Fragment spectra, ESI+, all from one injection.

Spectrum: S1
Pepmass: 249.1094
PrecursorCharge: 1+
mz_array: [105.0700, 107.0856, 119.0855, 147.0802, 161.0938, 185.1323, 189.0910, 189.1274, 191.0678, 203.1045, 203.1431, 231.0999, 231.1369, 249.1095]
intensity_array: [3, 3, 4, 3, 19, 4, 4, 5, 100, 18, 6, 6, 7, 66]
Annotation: C12H18NaO4+; most likely C12H18O4 as [M+Na]+. No structure assigned. Confidence 0.96. It comes off at 384 s.
Annotated peaks: 249.1095 = precursor; 231.0999 = C12H16NaO3+ loss of H2O; 203.1045 = C11H16NaO2+ loss of CH2O2; 191.0678 = C9H12NaO3+ loss of C3H6O; 161.0938 = C9H14NaO+ loss of C3H4O3

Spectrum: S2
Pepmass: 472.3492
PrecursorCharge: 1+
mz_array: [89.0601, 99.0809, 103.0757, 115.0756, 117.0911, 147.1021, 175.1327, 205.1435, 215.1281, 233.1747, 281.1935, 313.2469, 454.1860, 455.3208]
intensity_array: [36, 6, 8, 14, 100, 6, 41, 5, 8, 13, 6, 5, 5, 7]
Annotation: C22H50NO9+; most likely C22H46O9 as [M+NH4]+. No structure assigned. Likely class: Organooxygen compounds. Confidence 0.98. It comes off at 388 s.
Annotated peaks: 233.1747 = C12H25O4+; 215.1281 = C11H19O4+; 205.1435 = C10H21O4+; 175.1327 = C9H19O3+; 147.1021 = C7H15O3+; 117.0911 = C6H13O2+; 115.0756 = C6H11O2+; 103.0757 = C5H11O2+; 99.0809 = C6H11O+; 89.0601 = C4H9O2+
Candidates for C22H46O9 [M+NH4]+, with the chance of each: CC(CO)OCC(C)OCC(C)OCC(C)OCC(C)OCC(C)OCCOCCO (in silico), p=0.09; COCC(O)COC(C)COC(C)COC(C)COC(C)COC(C)COC(C)CO, p=0.04; something else, p=0.87

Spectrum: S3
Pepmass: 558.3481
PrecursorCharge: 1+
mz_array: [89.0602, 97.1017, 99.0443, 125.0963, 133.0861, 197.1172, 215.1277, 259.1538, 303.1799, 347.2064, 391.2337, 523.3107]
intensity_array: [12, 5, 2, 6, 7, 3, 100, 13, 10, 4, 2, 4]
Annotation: C25H52NO12+; most likely C25H48O12 as [M+NH4]+. No structure assigned. Confidence 1.00. It comes off at 399 s.
Annotated peaks: 259.1538 = C13H23O5+; 215.1277 = C11H19O4+; 125.0963 = C8H13O+; 97.1017 = C7H13+; 89.0602 = C4H9O2+
Candidates for C25H48O12 [M+NH4]+, with the chance of each: O=C(O)CCCCCCCC(=O)OCCOCCOCCOCCOCCOCCOCCOCCO (in silico), p=0.13; O=C(CCCCCCCC(=O)OCCOCCOCCOCCO)OCCOCCOCCOCCO (in silico), p=0.09; something else, p=0.78

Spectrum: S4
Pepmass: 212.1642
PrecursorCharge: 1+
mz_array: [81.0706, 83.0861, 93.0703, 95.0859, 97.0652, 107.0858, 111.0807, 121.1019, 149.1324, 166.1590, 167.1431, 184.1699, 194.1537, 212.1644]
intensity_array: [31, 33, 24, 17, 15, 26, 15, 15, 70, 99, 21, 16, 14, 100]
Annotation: The ion is C12H22NO2+. Confidence 1.00. It comes off at 394 s.
Annotated peaks: 212.1644 = precursor; 194.1537 = C12H20NO+ loss of H2O; 184.1699 = C11H22NO+ loss of CO; 167.1431 = C11H19O+ loss of CH3NO; 166.1590 = C11H20N+ loss of CH2O2; 149.1324 = C11H17+ loss of CH5NO2; 121.1019 = C9H13+ loss of C3H9NO2; 111.0807 = C7H11O+; 107.0858 = C8H11+; 97.0652 = C6H9O+; 95.0859 = C7H11+; 93.0703 = C7H9+; 83.0861 = C6H11+; 81.0706 = C6H9+

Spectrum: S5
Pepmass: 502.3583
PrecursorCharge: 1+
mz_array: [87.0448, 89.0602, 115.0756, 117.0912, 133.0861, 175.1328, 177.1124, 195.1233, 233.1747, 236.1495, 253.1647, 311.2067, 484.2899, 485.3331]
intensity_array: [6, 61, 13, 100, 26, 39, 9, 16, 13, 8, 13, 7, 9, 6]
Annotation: C23H52NO10+; most likely C23H48O10 as [M+NH4]+. No structure assigned. Likely class: Organooxygen compounds. Confidence 0.96. It comes off at 365 s.
Annotated peaks: 485.3331 = C23H49O10+ loss of NH3; 311.2067 = C14H31O7+; 253.1647 = C11H25O6+; 236.1495 = C10H22NO5+; 233.1747 = C12H25O4+; 195.1233 = C8H19O5+; 177.1124 = C8H17O4+; 175.1328 = C9H19O3+; 117.0912 = C6H13O2+; 115.0756 = C6H11O2+; 89.0602 = C4H9O2+; 87.0448 = C4H7O2+
Candidates for C23H48O10 [M+NH4]+, with the chance of each: CC(CO)OCC(C)OCC(C)OCC(C)OCC(C)OCCOCCOCCOCCO (in silico), p=0.13; something else, p=0.87

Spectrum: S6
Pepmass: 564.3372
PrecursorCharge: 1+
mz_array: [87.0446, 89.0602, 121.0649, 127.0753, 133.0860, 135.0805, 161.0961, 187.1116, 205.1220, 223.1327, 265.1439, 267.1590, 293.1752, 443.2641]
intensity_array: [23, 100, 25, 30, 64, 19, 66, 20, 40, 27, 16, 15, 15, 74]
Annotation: C27H50NO11+; most likely C27H46O11 as [M+NH4]+. No structure assigned. Confidence 0.94. It comes off at 421 s.
Annotated peaks: 443.2641 = C23H39O8+; 293.1752 = C17H25O4+; 267.1590 = C15H23O4+; 265.1439 = C15H21O4+; 223.1327 = C13H19O3+; 205.1220 = C13H17O2+; 187.1116 = C13H15O+; 161.0961 = C11H13O+; 135.0805 = C9H11O+; 127.0753 = C7H11O2+; 121.0649 = C8H9O+; 89.0602 = C4H9O2+; 87.0446 = C4H7O2+

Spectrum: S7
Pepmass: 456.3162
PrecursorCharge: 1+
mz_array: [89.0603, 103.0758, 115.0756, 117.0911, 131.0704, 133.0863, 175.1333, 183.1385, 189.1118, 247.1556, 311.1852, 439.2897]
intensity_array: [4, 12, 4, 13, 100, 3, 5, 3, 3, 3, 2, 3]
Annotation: C21H46NO9+; most likely C21H42O9 as [M+NH4]+. No structure assigned. Likely class: Organooxygen compounds. Confidence 0.98. It comes off at 422 s.
Annotated peaks: 175.1333 = C9H19O3+; 131.0704 = C6H11O3+; 117.0911 = C6H13O2+; 103.0758 = C5H11O2+
Candidates for C21H42O9 [M+NH4]+, with the chance of each: CC(O)COC(C)COC(C)COC(C)COC(C)COC(C)COC(C)C(=O)O (in silico), p=0.19; CC(O)COC(C)COC(C)COC(C)COC(C)COC(C)COCCC(=O)O, p=0.08; something else, p=0.73

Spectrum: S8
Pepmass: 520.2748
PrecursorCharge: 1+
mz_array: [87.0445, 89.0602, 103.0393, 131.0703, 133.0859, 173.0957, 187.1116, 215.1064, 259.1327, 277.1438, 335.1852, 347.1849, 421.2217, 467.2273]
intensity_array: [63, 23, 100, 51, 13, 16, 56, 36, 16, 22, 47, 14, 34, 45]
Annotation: C24H42NO11+; most likely C24H38O11 as [M+NH4]+. No structure assigned. Confidence 0.93. It comes off at 375 s.
Annotated peaks: 467.2273 = C24H35O9+ loss of 2 H2O + NH3; 277.1438 = C16H21O4+; 259.1327 = C16H19O3+; 215.1064 = C14H15O2+; 187.1116 = C13H15O+; 173.0957 = C12H13O+; 131.0703 = C6H11O3+; 103.0393 = C4H7O3+; 89.0602 = C4H9O2+; 87.0445 = C4H7O2+

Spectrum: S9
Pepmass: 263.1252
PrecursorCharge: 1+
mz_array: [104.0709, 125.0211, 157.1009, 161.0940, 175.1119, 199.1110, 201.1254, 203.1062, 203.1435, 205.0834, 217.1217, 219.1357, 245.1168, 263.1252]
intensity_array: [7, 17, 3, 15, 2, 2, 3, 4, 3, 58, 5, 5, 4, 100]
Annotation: C13H20NaO4+; most likely C13H20O4 as [M+Na]+. No structure assigned. Confidence 0.94. It comes off at 396 s.
Annotated peaks: 263.1252 = precursor; 219.1357 = C12H20NaO2+ loss of CO2; 205.0834 = C10H14NaO3+ loss of C3H6O; 203.1062 = C13H15O2+ loss of H5NaO2; 201.1254 = C12H18NaO+ loss of CH2O3; 175.1119 = C12H15O+ loss of CH5NaO3; 161.0940 = C9H14NaO+; 157.1009 = C12H13+; 125.0211 = C4H6NaO3+

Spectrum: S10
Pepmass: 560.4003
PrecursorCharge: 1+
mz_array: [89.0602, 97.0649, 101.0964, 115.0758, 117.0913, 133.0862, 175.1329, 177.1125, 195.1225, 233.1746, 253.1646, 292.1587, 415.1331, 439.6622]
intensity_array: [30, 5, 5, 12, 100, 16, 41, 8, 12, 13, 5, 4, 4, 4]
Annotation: C26H58NO11+; most likely C26H54O11 as [M+NH4]+. No structure assigned. Likely class: Organooxygen compounds. Confidence 0.97. It comes off at 403 s.
Annotated peaks: 253.1646 = C11H25O6+; 233.1746 = C12H25O4+; 195.1225 = C8H19O5+; 177.1125 = C8H17O4+; 175.1329 = C9H19O3+; 117.0913 = C6H13O2+; 115.0758 = C6H11O2+; 101.0964 = C6H13O+; 97.0649 = C6H9O+; 89.0602 = C4H9O2+
Candidates for C26H54O11 [M+NH4]+, with the chance of each: CC(CO)OCC(C)OCC(C)OCC(C)OCC(C)OCC(C)OCCOCCOCCOCCO (in silico), p=0.18; something else, p=0.82

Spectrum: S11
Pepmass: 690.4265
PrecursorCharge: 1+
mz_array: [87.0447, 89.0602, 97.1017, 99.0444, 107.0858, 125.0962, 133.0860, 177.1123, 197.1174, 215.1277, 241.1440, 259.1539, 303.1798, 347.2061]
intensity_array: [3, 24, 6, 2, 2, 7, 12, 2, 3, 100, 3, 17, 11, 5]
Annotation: C31H64NO15+; most likely C31H60O15 as [M+NH4]+. No structure assigned. Confidence 0.98. It comes off at 413 s.
Annotated peaks: 347.2061 = C17H31O7+; 259.1539 = C13H23O5+; 215.1277 = C11H19O4+; 125.0962 = C8H13O+; 97.1017 = C7H13+; 89.0602 = C4H9O2+
Candidates for C31H60O15 [M+NH4]+, with the chance of each: O=C(O)CCCCCCCC(=O)OCCOCCOCCOCCOCCOCCOCCOCCOCCOCCOCCO (in silico), p=0.20; something else, p=0.80

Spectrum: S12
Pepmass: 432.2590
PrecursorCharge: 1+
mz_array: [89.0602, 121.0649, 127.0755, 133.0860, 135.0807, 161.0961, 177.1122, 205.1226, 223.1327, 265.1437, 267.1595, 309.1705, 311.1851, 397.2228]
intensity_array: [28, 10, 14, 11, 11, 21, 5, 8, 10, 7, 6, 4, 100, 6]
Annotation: C21H38NO8+; most likely C21H34O8 as [M+NH4]+. No structure assigned. Confidence 0.97. It comes off at 402 s.
Annotated peaks: 397.2228 = C21H33O7+ loss of H2O + NH3; 311.1851 = C17H27O5+; 267.1595 = C15H23O4+; 223.1327 = C13H19O3+; 205.1226 = C13H17O2+; 177.1122 = C8H17O4+; 161.0961 = C11H13O+; 135.0807 = C9H11O+; 127.0755 = C7H11O2+; 121.0649 = C8H9O+; 89.0602 = C4H9O2+

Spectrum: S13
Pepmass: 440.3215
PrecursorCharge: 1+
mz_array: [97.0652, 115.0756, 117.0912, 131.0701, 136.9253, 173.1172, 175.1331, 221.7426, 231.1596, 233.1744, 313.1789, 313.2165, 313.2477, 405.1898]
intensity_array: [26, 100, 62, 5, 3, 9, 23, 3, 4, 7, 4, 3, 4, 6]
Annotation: C21H46NO8+; most likely C21H42O8 as [M+NH4]+. No structure assigned. Likely class: Organooxygen compounds. Confidence 0.97. It comes off at 431 s.
Annotated peaks: 233.1744 = C12H25O4+; 175.1331 = C9H19O3+; 173.1172 = C9H17O3+; 131.0701 = C6H11O3+; 117.0912 = C6H13O2+; 115.0756 = C6H11O2+; 97.0652 = C6H9O+
Candidates for C21H42O8 [M+NH4]+, with the chance of each: CC(O)COC(C)COC(C)COC(C)COC(C)COC(C)COCC1CO1 (in silico), p=0.13; something else, p=0.87

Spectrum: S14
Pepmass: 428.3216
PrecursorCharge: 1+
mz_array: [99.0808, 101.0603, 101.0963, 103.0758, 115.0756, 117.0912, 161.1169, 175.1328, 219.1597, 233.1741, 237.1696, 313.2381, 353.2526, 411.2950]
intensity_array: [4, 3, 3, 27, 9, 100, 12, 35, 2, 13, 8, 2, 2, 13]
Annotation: C20H46NO8+; most likely C20H42O8 as [M+NH4]+. No structure assigned. Confidence 0.95. It comes off at 382 s.
Annotated peaks: 411.2950 = C20H43O8+ loss of NH3; 237.1696 = C11H25O5+; 175.1328 = C9H19O3+; 161.1169 = C8H17O3+; 117.0912 = C6H13O2+; 115.0756 = C6H11O2+; 103.0758 = C5H11O2+; 99.0808 = C6H11O+

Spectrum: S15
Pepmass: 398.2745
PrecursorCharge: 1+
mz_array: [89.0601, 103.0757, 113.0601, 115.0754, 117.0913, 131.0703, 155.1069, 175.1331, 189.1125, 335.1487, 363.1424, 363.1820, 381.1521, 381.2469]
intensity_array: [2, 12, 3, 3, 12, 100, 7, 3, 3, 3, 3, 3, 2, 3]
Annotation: C18H40NO8+; most likely C18H36O8 as [M+NH4]+. No structure assigned. Likely class: Organooxygen compounds. Confidence 0.95. It comes off at 378 s.
Annotated peaks: 155.1069 = C9H15O2+; 131.0703 = C6H11O3+; 117.0913 = C6H13O2+; 103.0757 = C5H11O2+
Candidates for C18H36O8 [M+NH4]+, with the chance of each: CC(O)COC(C)COC(C)COC(C)COC(C)COC(C)C(=O)O (in silico), p=0.14; CC(O)COC(C)COC(C)COC(C)C(=O)OC(C)COC(C)CO, p=0.05; something else, p=0.81

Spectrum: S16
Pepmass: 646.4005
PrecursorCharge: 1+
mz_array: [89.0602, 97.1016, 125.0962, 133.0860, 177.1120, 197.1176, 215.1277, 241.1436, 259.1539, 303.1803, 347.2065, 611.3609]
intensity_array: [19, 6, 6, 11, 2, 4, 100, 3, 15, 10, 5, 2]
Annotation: C29H60NO14+; most likely C29H56O14 as [M+NH4]+. No structure assigned. Confidence 0.99. It comes off at 409 s.
Annotated peaks: 347.2065 = C17H31O7+; 303.1803 = C15H27O6+; 259.1539 = C13H23O5+; 215.1277 = C11H19O4+; 125.0962 = C8H13O+; 97.1016 = C7H13+; 89.0602 = C4H9O2+
Candidates for C29H56O14 [M+NH4]+, with the chance of each: O=C(O)CCCCCCCC(=O)OCCOCCOCCOCCOCCOCCOCCOCCOCCOCCO (in silico), p=0.16; something else, p=0.84

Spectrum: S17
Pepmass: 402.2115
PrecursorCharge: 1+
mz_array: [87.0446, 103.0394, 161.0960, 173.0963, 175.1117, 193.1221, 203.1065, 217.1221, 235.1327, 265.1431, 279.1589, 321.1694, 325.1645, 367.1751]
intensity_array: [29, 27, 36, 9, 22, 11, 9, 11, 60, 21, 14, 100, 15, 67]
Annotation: C19H32NO8+; most likely C19H28O8 as [M+NH4]+. No structure assigned. Confidence 0.93. It comes off at 405 s.
Annotated peaks: 367.1751 = C19H27O7+ loss of H2O + NH3; 325.1645 = C17H25O6+ loss of C2H7NO2; 321.1694 = C18H25O5+ loss of CH7NO3; 279.1589 = C16H23O4+; 265.1431 = C15H21O4+; 235.1327 = C14H19O3+; 217.1221 = C14H17O2+; 203.1065 = C13H15O2+; 193.1221 = C12H17O2+; 175.1117 = C12H15O+; 173.0963 = C12H13O+; 161.0960 = C11H13O+; 103.0394 = C4H7O3+; 87.0446 = C4H7O2+

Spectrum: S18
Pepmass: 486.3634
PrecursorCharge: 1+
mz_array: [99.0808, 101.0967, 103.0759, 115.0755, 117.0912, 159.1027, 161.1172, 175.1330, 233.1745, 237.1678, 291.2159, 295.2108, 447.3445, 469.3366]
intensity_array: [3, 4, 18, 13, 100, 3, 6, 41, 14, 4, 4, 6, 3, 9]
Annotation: C23H52NO9+; most likely C23H48O9 as [M+NH4]+. No structure assigned. Confidence 0.97. It comes off at 424 s.
Annotated peaks: 233.1745 = C12H25O4+; 175.1330 = C9H19O3+; 161.1172 = C8H17O3+; 117.0912 = C6H13O2+; 115.0755 = C6H11O2+; 103.0759 = C5H11O2+; 101.0967 = C6H13O+
Candidates for C23H48O9 [M+NH4]+, with the chance of each: CC(O)COC(C)COC(C)COC(C)COC(C)COC(C)COC(C)COCCO (in silico), p=0.09; CC(CO)OCC(C)OCC(C)OCC(C)OCC(C)OCC(C)OCC(C)OCCO (in silico), p=0.06; something else, p=0.85

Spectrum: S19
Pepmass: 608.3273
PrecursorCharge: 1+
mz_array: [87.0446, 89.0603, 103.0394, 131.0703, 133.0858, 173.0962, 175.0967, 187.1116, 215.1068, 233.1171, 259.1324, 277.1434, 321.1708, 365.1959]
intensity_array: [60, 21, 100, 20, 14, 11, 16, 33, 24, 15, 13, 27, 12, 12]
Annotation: C28H50NO13+; most likely C28H46O13 as [M+NH4]+. No structure assigned. Confidence 0.94. It comes off at 387 s.
Annotated peaks: 321.1708 = C18H25O5+; 277.1434 = C16H21O4+; 233.1171 = C14H17O3+; 215.1068 = C14H15O2+; 187.1116 = C13H15O+; 175.0967 = C8H15O4+; 173.0962 = C12H13O+; 131.0703 = C6H11O3+; 103.0394 = C4H7O3+; 89.0603 = C4H9O2+; 87.0446 = C4H7O2+

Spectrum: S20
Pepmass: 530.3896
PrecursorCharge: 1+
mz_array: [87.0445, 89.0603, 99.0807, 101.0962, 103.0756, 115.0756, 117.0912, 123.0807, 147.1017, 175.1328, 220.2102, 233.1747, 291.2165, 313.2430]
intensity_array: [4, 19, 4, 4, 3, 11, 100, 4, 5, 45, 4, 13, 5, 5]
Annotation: C25H56NO10+; most likely C25H52O10 as [M+NH4]+. No structure assigned. Confidence 0.97. It comes off at 429 s.
Annotated peaks: 291.2165 = C15H31O5+; 233.1747 = C12H25O4+; 175.1328 = C9H19O3+; 147.1017 = C7H15O3+; 117.0912 = C6H13O2+; 115.0756 = C6H11O2+; 101.0962 = C6H13O+; 89.0603 = C4H9O2+
Candidates for C25H52O10 [M+NH4]+, with the chance of each: CC(CO)OCC(C)OCC(C)OCC(C)OCC(C)OCC(C)OCC(C)OCCOCCO (in silico), p=0.13; COCC(O)COC(C)COC(C)COC(C)COC(C)COC(C)COC(C)COC(C)CO, p=0.09; CCOCCOCC(O)COC(C)COC(C)COC(C)COC(C)COC(C)COC(C)CO, p=0.04; something else, p=0.74

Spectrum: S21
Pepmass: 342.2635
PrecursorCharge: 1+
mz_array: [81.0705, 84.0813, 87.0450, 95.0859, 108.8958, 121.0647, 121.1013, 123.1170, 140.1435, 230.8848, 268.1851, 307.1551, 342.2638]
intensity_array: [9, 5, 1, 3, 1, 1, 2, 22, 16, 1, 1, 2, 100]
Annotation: The ion is C19H36NO4+. Likely class: Fatty Acyls. Confidence 1.00. It comes off at 378 s.
Annotated peaks: 342.2638 = precursor; 140.1435 = C9H18N+; 123.1170 = C9H15+; 121.1013 = C9H13+; 121.0647 = C8H9O+; 95.0859 = C7H11+; 87.0450 = C4H7O2+; 84.0813 = C5H10N+; 81.0705 = C6H9+

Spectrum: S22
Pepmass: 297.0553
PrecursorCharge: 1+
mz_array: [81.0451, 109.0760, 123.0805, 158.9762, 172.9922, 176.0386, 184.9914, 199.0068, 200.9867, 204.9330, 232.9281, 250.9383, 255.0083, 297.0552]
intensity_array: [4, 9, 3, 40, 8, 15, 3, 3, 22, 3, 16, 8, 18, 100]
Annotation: [M+H]+ of C14H14Cl2N2O: imazalil, C=CCOC(Cn1ccnc1)c1ccc(Cl)cc1Cl, or an isomer much like it. Likely class: Benzene and substituted derivatives. Confidence 0.99. It comes off at 430 s.
Annotated peaks: 297.0552 = precursor; 255.0083 = C11H9Cl2N2O+ loss of C3H6; 200.9867 = C9H7Cl2O+ loss of C5H8N2; 184.9914 = C9H7Cl2+; 176.0386 = C11H9Cl+•; 172.9922 = C8H7Cl2+; 158.9762 = C7H5Cl2+; 123.0805 = C8H11O+; 109.0760 = C6H9N2+; 81.0451 = C4H5N2+
Candidates for C14H14Cl2N2O [M+H]+, with the chance of each: imazalil, C=CCOC(Cn1ccnc1)c1ccc(Cl)cc1Cl, p=0.45; something else, p=0.55

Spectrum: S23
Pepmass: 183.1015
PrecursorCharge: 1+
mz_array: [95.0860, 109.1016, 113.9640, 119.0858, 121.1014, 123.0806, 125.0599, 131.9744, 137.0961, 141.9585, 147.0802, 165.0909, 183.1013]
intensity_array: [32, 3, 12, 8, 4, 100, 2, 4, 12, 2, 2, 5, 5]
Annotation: C10H15O3+; most likely C10H14O3 as [M+H]+. No structure assigned. Confidence 0.87. It comes off at 396 s.
Annotated peaks: 183.1013 = precursor; 165.0909 = C10H13O2+ loss of H2O; 137.0961 = C9H13O+ loss of CH2O2; 123.0806 = C8H11O+ loss of C2H4O2; 121.1014 = C9H13+ loss of CH2O3; 119.0858 = C9H11+ loss of CH2O2 + H2O; 95.0860 = C7H11+ loss of C3H4O3

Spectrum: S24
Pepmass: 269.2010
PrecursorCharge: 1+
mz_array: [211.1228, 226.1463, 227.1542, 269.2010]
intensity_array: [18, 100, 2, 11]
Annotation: C18H25N2+; most likely C18H24N2 as [M+H]+. No structure assigned. Confidence 1.00. It comes off at 402 s.
Annotated peaks: 269.2010 = precursor; 226.1463 = C15H18N2+•; 211.1228 = C14H15N2+ loss of C4H10
Candidates for C18H24N2 [M+H]+, with the chance of each: 4-N-phenyl-1-N,4-N-di(propan-2-yl)benzene-1,4-diamine, CC(C)Nc1ccc(N(c2ccccc2)C(C)C)cc1, p=0.22; N-propan-2-yl-4-[4-(propan-2-ylamino)phenyl]aniline, CC(C)Nc1ccc(-c2ccc(NC(C)C)cc2)cc1, p=0.03; something else, p=0.75

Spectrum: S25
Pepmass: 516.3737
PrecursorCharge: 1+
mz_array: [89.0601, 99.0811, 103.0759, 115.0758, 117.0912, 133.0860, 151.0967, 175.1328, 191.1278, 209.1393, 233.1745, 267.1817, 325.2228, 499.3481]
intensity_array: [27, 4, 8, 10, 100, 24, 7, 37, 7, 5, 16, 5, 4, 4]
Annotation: C24H54NO10+; most likely C24H50O10 as [M+NH4]+. No structure assigned. Confidence 0.96. It comes off at 397 s.
Annotated peaks: 499.3481 = C24H51O10+ loss of NH3; 267.1817 = C12H27O6+; 233.1745 = C12H25O4+; 209.1393 = C9H21O5+; 191.1278 = C9H19O4+; 175.1328 = C9H19O3+; 151.0967 = C6H15O4+; 117.0912 = C6H13O2+; 115.0758 = C6H11O2+; 103.0759 = C5H11O2+; 99.0811 = C6H11O+; 89.0601 = C4H9O2+

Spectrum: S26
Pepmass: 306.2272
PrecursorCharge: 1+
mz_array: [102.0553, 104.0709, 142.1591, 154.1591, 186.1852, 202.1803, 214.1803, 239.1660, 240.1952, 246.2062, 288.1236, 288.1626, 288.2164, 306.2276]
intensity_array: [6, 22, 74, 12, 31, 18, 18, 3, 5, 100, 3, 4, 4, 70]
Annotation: C15H32NO5+; most likely C15H31NO5 as [M+H]+. No structure assigned. Confidence 0.72. It comes off at 404 s.
Annotated peaks: 306.2276 = precursor; 246.2062 = C13H28NO3+ loss of C2H4O2; 214.1803 = C12H24NO2+ loss of C3H8O3; 202.1803 = C11H24NO2+; 186.1852 = C11H24NO+; 154.1591 = C10H20N+; 142.1591 = C9H20N+; 104.0709 = C4H10NO2+; 102.0553 = C4H8NO2+

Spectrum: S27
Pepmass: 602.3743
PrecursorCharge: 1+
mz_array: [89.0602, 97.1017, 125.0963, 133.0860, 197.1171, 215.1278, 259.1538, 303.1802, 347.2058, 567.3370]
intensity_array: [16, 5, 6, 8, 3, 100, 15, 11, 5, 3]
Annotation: C27H56NO13+; most likely C27H52O13 as [M+NH4]+. No structure assigned. Confidence 0.98. It comes off at 404 s.
Annotated peaks: 303.1802 = C15H27O6+; 259.1538 = C13H23O5+; 215.1278 = C11H19O4+; 125.0963 = C8H13O+; 97.1017 = C7H13+; 89.0602 = C4H9O2+
Candidates for C27H52O13 [M+NH4]+, with the chance of each: O=C(O)CCCCCCCC(=O)OCCOCCOCCOCCOCCOCCOCCOCCOCCO (in silico), p=0.15; O=C(CCCCCCCC(=O)OCCOCCOCCOCCOCCO)OCCOCCOCCOCCO (in silico), p=0.07; something else, p=0.78

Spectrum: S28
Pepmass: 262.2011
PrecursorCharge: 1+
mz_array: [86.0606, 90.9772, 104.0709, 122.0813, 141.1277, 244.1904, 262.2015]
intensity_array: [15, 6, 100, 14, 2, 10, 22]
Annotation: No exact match. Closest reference: Thr-C9:0, CCCCCCCCC(=O)NC(C(=O)O)C(C)O ([M+H]+ 260.1856), shifted by +2.0157 (+H2). That gives C13H27NO4 ([M+H]+). Likely change: two more hydrogens (a reduced form). The link is tentative. It comes off at 397 s.
Annotated peaks: 262.2015 = precursor; 244.1904 = C13H26NO3+ loss of H2O; 141.1277 = C9H17O+; 122.0813 = C4H12NO3+; 104.0709 = C4H10NO2+; 86.0606 = C4H8NO+

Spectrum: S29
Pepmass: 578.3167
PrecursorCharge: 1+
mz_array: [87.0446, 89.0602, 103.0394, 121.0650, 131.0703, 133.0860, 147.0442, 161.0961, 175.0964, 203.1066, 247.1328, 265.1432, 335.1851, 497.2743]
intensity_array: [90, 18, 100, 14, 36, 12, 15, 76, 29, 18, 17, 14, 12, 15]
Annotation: C27H48NO12+; most likely C27H44O12 as [M+NH4]+. No structure assigned. Confidence 0.95. It comes off at 427 s.
Annotated peaks: 497.2743 = C26H41O9+ loss of CH7NO3; 265.1432 = C15H21O4+; 247.1328 = C15H19O3+; 203.1066 = C13H15O2+; 175.0964 = C8H15O4+; 161.0961 = C11H13O+; 147.0442 = C9H7O2+; 131.0703 = C6H11O3+; 121.0650 = C8H9O+; 103.0394 = C4H7O3+; 89.0602 = C4H9O2+; 87.0446 = C4H7O2+

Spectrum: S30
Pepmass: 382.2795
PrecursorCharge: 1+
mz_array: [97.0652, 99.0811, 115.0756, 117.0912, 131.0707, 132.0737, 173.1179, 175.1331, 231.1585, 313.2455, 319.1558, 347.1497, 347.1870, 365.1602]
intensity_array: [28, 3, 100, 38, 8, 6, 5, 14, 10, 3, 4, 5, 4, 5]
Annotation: C18H40NO7+; most likely C18H36O7 as [M+NH4]+. No structure assigned. Confidence 0.96. It comes off at 382 s.
Annotated peaks: 175.1331 = C9H19O3+; 173.1179 = C9H17O3+; 131.0707 = C6H11O3+; 117.0912 = C6H13O2+; 115.0756 = C6H11O2+; 97.0652 = C6H9O+
Candidates for C18H36O7 [M+NH4]+, with the chance of each: CC(O)COC(C)COC(C)COC(C)COC(C)COCC1CO1 (in silico), p=0.07; CC(O)COC(C)COCC(C)OCC(C)OCC1COC(C)(C)O1, p=0.04; CC(=O)COCC(C)OCC(C)OCC(C)OCC(C)OCC(C)O (in silico), p=0.03; something else, p=0.86

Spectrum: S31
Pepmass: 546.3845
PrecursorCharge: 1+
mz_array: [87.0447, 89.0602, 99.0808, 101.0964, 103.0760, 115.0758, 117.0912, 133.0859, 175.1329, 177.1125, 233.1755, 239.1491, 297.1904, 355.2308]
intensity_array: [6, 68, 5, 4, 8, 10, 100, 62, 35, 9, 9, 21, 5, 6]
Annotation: C25H56NO11+; most likely C25H52O11 as [M+NH4]+. No structure assigned. Confidence 0.99. It comes off at 373 s.
Annotated peaks: 239.1491 = C10H23O6+; 233.1755 = C12H25O4+; 177.1125 = C8H17O4+; 175.1329 = C9H19O3+; 117.0912 = C6H13O2+; 115.0758 = C6H11O2+; 103.0760 = C5H11O2+; 101.0964 = C6H13O+; 99.0808 = C6H11O+; 89.0602 = C4H9O2+; 87.0447 = C4H7O2+

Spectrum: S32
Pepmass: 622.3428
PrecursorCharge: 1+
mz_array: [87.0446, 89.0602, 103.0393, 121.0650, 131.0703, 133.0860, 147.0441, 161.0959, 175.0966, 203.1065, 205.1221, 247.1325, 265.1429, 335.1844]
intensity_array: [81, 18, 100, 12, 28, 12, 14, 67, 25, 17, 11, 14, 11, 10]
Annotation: C29H52NO13+; most likely C29H48O13 as [M+NH4]+. No structure assigned. Confidence 0.98. It comes off at 432 s.
Annotated peaks: 247.1325 = C15H19O3+; 205.1221 = C13H17O2+; 203.1065 = C13H15O2+; 175.0966 = C8H15O4+; 161.0959 = C11H13O+; 147.0441 = C9H7O2+; 131.0703 = C6H11O3+; 121.0650 = C8H9O+; 103.0393 = C4H7O3+; 89.0602 = C4H9O2+; 87.0446 = C4H7O2+

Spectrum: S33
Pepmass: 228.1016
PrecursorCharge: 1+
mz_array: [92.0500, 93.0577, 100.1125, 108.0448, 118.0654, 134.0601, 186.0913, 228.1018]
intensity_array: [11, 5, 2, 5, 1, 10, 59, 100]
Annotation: The ion is C14H14NO2+. Confidence 1.00. It comes off at 367 s.
Annotated peaks: 228.1018 = precursor; 186.0913 = C12H12NO+ loss of C2H2O; 134.0601 = C8H8NO+ loss of C6H6O; 108.0448 = C6H6NO+; 92.0500 = C6H6N+

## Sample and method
Source given for the study: environmental samples
Mass spectrometer: Q Exactive
Preparation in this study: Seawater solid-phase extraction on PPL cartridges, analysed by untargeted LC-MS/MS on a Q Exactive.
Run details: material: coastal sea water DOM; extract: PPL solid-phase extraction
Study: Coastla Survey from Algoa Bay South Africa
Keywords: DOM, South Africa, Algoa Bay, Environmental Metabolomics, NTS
